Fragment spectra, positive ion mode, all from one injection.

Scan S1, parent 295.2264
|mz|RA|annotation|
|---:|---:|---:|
|295.2265|65|C18H31O3+ (precursor)|
|278.2187|17||
|277.2155|100|C18H29O2+|
|189.1113|17||
|165.1296|16||
|161.1315|17|C12H17+|
|151.1133|21||
|125.0972|20||
|119.0861|17|C9H11+|
|107.0873|16||
Which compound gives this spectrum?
The ion is C18H31O3+. It comes off at 241 s.

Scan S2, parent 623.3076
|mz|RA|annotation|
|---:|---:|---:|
|623.3063|100|C36H45F2N2O3S+ (precursor)|
|605.2967|14|C36H43F2N2O2S+|
|587.3057|14|C36H41F2N2O3+|
|498.2329|9||
|468.2123|20||
|329.1863|9||
|309.1995|31||
|301.1533|22||
|299.1375|10||
|89.0570|11||
Identity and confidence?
Formula C36H44F2N2O3S ([M+H]+), rings plus double bonds: 15. No structure assigned. It comes off at 242 s.

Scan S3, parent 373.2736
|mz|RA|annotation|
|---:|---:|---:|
|356.2635|26||
|355.2611|100|C24H35O2+|
|355.2053|17||
|354.2381|12||
|337.2367|15||
|319.2397|14||
|309.2558|24|C23H33+|
|221.0929|14||
|187.1472|10|C14H19+|
|135.1181|11||
Best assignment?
The ion is C24H37O3+. It comes off at 251 s.

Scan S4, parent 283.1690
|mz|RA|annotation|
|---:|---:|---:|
|283.1690|40|C19H23O2+ (precursor)|
|189.1268|22|C13H17O+|
|147.0802|4|C10H11O+|
|133.0652|5|C9H9O+|
|108.0513|9||
|107.0492|100|C7H7O+|
Annotation?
The ion is C19H23O2+. It comes off at 252 s.
Possible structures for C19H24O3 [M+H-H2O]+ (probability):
- 0.10 Centrolobol, Oc1ccc(CCCCC(O)CCc2ccc(O)cc2)cc1
- 0.90 not listed

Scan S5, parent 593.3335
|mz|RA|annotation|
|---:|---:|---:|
|593.3303|26|C33H45N4O6+ (precursor)|
|468.2506|19||
|344.1703|11|C14H24N4O6+•|
|343.1643|10|C19H23N2O4+|
|304.1724|13||
|303.1704|94|C17H23N2O3+|
|277.1749|9|C12H25N2O5+|
|181.1038|7||
|180.1014|100|C10H14NO2+|
|124.0763|15|C7H10NO+|
What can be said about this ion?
C33H45N4O6+; most likely C33H44N4O6 as [M+H]+. No structure assigned. Likely class: Tetrapyrroles and derivatives. It comes off at 278 s.
Possible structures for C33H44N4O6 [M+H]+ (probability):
- 0.47 Urobilinogen, CCC1=C(C)C(Cc2[nH]c(Cc3[nH]c(CC4NC(=O)C(C)=C4CC)c(C)c3CCC(=O)O)c(CCC(=O)O)c2C)NC1=O
- 0.14 CCC1=C(C)C(Cc2[nH]c(Cc3[nH]c(CC4NC(=O)C(CC)=C4C)c(C)c3CCC(=O)O)c(CCC(=O)O)c2C)NC1=O
- 0.39 not listed

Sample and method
Source: Homo sapiens
Mass spectrometer: maXis
Material: feces
Project: Danone fermentation study
